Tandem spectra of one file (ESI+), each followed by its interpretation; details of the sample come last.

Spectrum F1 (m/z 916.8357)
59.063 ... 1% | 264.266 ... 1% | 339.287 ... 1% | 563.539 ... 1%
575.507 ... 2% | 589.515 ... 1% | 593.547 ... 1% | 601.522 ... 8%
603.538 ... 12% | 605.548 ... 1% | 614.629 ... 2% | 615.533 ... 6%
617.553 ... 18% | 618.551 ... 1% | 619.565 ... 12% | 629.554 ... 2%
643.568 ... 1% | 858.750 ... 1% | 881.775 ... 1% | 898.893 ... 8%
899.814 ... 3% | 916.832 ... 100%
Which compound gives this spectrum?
Fragments: 619.565 C40H75O4+, 617.553 C40H73O4+, 603.538 C39H71O4+. triacylglycerol; TG 55:3; C58H106O6; [M+NH4]+. Only the total of carbons and double bonds is known. Eluted at 648 s.

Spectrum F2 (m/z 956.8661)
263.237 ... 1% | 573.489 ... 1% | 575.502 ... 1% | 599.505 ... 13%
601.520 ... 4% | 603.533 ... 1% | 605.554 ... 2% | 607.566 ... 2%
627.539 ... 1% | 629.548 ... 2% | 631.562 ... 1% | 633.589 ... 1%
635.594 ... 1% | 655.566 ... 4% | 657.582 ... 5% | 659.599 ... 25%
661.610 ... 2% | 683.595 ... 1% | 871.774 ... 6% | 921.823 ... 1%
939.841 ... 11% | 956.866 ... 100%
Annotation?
Lipid: TG 58:4 (C61H110O6, [M+NH4]+). Sum composition; the individual chains are not resolved. Eluted at 655 s.

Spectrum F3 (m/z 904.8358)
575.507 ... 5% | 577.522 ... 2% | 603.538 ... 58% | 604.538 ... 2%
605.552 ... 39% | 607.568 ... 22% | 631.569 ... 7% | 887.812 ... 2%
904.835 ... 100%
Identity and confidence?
Fragments: 631.569 C41H75O4+, 607.568 C39H75O4+, 605.552 C39H73O4+, 603.538 C39H71O4+. [M+NH4]+ of TG 54:2, C57H106O6 (rule-based lipid annotation). Eluted at 652 s.

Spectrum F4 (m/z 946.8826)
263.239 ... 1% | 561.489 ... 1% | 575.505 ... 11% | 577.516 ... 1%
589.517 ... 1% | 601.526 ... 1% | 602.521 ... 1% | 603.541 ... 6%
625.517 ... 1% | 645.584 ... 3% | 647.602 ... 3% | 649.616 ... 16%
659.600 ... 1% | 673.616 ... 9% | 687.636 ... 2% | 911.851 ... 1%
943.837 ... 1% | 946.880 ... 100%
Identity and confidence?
Fragments: 673.616 C44H81O4+, 649.616 C42H81O4+, 647.602 C42H79O4+, 645.584 C42H77O4+, 603.541 C39H71O4+, 575.505 C37H67O4+. [M+NH4]+ of TG 57:2, C60H112O6 (rule-based lipid annotation). Only the total of carbons and double bonds is known. Eluted at 671 s.

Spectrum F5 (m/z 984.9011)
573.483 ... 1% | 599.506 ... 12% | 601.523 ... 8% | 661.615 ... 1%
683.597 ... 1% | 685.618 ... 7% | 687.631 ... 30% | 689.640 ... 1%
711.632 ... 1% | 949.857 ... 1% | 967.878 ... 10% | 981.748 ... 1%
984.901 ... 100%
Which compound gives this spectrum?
Main product ions: 967.878 C63H115O6+, 687.631 C45H83O4+, 599.506 C39H67O4+. Lipid: TG 60:4 (C63H114O6, [M+NH4]+). Only the total of carbons and double bonds is known. Eluted at 668 s.

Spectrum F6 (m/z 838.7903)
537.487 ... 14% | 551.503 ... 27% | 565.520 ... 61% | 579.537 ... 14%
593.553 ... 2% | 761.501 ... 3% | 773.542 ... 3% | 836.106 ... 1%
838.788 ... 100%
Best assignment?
[M+NH4]+ of TG 49:0, C52H100O6 (rule-based lipid annotation). Eluted at 642 s.

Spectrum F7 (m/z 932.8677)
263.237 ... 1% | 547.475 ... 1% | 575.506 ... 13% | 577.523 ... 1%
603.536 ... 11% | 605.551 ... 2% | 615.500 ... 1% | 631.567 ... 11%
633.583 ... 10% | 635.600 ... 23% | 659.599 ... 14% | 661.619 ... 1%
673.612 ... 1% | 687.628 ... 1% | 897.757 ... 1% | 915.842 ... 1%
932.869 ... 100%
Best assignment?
[M+NH4]+ of TG 56:2, C59H110O6 (rule-based lipid annotation). Eluted at 665 s.

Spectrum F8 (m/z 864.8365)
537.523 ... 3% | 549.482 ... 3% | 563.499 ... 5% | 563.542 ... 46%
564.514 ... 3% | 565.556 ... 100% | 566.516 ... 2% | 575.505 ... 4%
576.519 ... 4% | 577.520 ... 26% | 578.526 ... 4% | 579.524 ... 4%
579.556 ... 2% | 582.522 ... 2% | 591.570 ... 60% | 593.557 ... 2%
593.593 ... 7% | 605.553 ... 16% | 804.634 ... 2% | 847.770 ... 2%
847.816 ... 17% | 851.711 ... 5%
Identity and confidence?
Tentative composition C55H110NO5+. Eluted at 670 s.

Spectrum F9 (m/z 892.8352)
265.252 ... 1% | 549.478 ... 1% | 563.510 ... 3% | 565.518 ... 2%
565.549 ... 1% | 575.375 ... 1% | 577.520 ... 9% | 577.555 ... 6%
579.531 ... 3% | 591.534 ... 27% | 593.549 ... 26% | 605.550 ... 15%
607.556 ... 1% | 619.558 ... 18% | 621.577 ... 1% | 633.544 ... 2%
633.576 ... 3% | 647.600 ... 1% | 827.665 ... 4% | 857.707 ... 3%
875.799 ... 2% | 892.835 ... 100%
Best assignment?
Fragments: 605.550 C39H73O4+, 593.549 C38H73O4+, 591.534 C38H71O4+, 577.555 C38H73O3+, 577.520 C37H69O4+, 565.518 C36H69O4+. Composition C56H110NO6+; not identified further. Eluted at 655 s.

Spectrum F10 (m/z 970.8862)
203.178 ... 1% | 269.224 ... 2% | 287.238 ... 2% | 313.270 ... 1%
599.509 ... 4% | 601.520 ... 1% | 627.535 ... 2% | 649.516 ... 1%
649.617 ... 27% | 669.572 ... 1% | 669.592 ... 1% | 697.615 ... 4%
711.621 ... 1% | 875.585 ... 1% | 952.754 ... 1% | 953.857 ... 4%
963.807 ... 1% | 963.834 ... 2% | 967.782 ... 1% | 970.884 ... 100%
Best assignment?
Main product ions: 953.857 C62H113O6+, 697.615 C46H81O4+, 649.617 C42H81O4+, 627.535 C41H71O4+, 599.509 C39H67O4+, 287.238 C20H31O+. Lipid: TG 59:4 (C62H112O6, [M+NH4]+). Sum composition; the individual chains are not resolved. Eluted at 668 s.

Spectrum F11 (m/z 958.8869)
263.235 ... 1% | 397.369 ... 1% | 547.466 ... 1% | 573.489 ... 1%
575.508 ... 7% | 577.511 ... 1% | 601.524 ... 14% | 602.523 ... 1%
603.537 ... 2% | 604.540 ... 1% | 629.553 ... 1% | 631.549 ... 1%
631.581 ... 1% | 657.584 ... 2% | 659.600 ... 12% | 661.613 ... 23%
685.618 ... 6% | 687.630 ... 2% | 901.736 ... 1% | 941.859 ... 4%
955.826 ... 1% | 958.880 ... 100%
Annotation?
Lipid: TG 58:3 (C61H112O6, [M+NH4]+). Only the total of carbons and double bonds is known. Eluted at 667 s.

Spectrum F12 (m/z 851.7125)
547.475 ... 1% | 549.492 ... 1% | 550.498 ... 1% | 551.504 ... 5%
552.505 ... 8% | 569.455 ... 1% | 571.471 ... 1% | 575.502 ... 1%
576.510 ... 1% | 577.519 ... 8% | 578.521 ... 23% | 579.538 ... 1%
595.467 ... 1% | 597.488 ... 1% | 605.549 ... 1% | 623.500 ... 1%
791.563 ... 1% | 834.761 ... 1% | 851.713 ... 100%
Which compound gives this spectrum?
Tentative composition C53H96NaO6+. Eluted at 670 s.

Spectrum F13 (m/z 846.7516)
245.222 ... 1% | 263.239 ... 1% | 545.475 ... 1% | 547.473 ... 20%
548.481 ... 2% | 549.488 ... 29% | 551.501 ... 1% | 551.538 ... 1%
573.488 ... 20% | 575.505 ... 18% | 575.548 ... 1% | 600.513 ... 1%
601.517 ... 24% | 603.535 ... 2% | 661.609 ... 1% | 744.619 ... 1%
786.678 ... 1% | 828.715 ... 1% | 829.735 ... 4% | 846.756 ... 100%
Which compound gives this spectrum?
Ion C53H100NO6+, likely [M+NH4]+ of C53H96O6; structure open. Eluted at 670 s.

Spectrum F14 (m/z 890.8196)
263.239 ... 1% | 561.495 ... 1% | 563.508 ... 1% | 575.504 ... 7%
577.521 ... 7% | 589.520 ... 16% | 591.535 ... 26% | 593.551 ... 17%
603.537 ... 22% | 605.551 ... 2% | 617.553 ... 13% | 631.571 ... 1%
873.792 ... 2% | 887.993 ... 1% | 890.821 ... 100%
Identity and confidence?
[M+NH4]+ of TG 53:2, C56H104O6 (rule-based lipid annotation). Only the total of carbons and double bonds is known. Eluted at 645 s.

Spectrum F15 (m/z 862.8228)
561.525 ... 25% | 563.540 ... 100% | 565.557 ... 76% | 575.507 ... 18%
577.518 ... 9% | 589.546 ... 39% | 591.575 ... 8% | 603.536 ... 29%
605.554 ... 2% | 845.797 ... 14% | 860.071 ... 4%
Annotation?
Fragments: 565.557 C37H73O3+, 563.540 C37H71O3+, 561.525 C37H69O3+. Composition C55H108NO5+; not identified further. Class: Glycerolipids. Eluted at 658 s.

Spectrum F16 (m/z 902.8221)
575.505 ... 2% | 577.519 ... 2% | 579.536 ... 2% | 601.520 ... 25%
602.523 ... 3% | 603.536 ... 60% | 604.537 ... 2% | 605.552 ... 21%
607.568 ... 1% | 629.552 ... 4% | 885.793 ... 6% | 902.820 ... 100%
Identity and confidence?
Assigned ions: 603.536 C39H71O4+, 601.520 C39H69O4+. Level 3: TG 54:3 | C57H104O6 | [M+NH4]+. Sum composition; the individual chains are not resolved. Eluted at 643 s.

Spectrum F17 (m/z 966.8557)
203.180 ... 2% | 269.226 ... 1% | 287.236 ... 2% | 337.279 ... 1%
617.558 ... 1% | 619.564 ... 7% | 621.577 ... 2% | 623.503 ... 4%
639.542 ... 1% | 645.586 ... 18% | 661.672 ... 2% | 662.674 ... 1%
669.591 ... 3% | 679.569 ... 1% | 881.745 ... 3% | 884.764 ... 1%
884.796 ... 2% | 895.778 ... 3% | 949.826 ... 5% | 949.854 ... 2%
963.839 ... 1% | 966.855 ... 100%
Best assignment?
[M+NH4]+ of TG 59:6, C62H108O6 (rule-based lipid annotation). Eluted at 646 s.

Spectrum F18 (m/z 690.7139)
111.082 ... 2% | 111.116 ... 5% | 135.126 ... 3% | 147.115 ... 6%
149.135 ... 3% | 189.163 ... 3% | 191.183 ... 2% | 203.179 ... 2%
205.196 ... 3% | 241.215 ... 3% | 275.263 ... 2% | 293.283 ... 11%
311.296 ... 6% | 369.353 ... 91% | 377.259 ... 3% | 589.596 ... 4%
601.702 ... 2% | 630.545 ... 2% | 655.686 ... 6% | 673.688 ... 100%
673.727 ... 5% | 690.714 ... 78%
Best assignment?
Fragment formulas: 673.688 C46H89O2+, 369.353 C27H45+, 311.296 C20H39O2+, 293.283 C20H37O+. Formula only (level 4): C46H88O2, [M+NH4]+. Eluted at 669 s.

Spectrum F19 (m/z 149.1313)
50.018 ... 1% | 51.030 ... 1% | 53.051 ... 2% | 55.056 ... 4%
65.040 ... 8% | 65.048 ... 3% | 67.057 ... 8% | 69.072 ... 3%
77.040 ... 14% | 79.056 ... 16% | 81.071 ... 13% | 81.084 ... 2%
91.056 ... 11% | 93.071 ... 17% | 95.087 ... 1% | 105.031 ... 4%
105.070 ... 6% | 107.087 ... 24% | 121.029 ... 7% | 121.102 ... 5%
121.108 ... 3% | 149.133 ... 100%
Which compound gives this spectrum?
Main product ions: 107.087 C8H11+, 93.071 C7H9+, 91.056 C7H7+, 81.071 C6H9+, 77.040 C6H5+, 65.040 C5H5+. Composition C11H17+; not identified further. Eluted at 634 s.

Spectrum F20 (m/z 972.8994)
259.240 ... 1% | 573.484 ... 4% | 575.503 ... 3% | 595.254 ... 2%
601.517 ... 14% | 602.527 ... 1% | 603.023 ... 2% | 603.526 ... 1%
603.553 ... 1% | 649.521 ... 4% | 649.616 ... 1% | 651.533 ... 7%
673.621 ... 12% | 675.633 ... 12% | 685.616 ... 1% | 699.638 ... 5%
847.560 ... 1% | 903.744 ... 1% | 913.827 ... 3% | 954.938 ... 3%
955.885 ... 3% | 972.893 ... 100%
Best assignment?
Composition C62H118NO6+; not identified further. Eluted at 676 s.

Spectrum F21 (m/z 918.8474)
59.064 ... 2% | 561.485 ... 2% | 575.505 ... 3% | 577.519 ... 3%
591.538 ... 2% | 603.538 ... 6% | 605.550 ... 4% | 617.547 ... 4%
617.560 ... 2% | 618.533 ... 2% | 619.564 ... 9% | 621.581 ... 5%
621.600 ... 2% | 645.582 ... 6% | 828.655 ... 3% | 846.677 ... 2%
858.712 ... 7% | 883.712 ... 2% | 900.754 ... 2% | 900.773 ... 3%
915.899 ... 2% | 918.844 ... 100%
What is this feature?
Composition C58H112NO6+; not identified further. Eluted at 661 s.

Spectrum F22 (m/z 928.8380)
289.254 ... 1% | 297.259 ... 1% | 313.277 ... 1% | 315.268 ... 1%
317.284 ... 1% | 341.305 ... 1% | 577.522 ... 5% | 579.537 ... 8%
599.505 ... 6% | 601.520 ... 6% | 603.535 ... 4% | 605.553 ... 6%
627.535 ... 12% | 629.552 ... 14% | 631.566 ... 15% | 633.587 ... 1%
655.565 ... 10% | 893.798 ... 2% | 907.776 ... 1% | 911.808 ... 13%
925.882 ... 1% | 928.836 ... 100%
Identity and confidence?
Lipid: TG 56:4 (C59H106O6, [M+NH4]+). Eluted at 643 s.

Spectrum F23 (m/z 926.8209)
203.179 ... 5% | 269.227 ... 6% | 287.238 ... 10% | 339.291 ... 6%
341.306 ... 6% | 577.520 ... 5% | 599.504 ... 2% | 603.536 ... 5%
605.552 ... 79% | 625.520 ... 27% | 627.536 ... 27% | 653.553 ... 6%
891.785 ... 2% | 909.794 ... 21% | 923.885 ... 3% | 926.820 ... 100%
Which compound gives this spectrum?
Peaks explained: 909.794 C59H105O6+, 653.553 C43H73O4+, 627.536 C41H71O4+, 625.520 C41H69O4+, 605.552 C39H73O4+, 287.238 C20H31O+. Level 3: TG 56:5 | C59H104O6 | [M+NH4]+. Eluted at 636 s.

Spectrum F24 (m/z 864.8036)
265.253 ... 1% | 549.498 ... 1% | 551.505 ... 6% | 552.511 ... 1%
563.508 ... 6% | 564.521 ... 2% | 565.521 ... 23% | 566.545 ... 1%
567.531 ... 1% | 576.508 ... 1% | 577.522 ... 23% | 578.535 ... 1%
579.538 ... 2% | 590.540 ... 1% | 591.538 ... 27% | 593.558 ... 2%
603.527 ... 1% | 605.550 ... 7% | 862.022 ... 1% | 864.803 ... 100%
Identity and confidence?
Lipid: TG 51:1 (C54H102O6, [M+NH4]+). Eluted at 645 s.

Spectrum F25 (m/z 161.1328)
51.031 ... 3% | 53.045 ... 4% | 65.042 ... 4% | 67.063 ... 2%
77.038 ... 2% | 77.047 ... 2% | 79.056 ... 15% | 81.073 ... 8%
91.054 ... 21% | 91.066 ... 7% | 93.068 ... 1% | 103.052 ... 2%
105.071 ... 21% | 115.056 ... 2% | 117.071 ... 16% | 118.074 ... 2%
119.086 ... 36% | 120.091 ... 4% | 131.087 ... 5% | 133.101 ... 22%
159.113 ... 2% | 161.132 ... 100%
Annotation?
Composition C12H17+; not identified further. Eluted at 634 s.
Candidates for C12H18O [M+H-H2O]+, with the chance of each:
- CC1(C)C2CC=C(C3(O)CC3)C1C2: 0.12
- 2-ethenyl-6-ethylidenebicyclo[2.2.2]octan-2-ol, C=CC1(O)CC2CCC1C(=CC)C2: 0.08
- something else: 0.80

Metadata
Organism listed for the study: Homo sapiens/Rattus norvegicus
Sample: method: QTOF positive mode
Study: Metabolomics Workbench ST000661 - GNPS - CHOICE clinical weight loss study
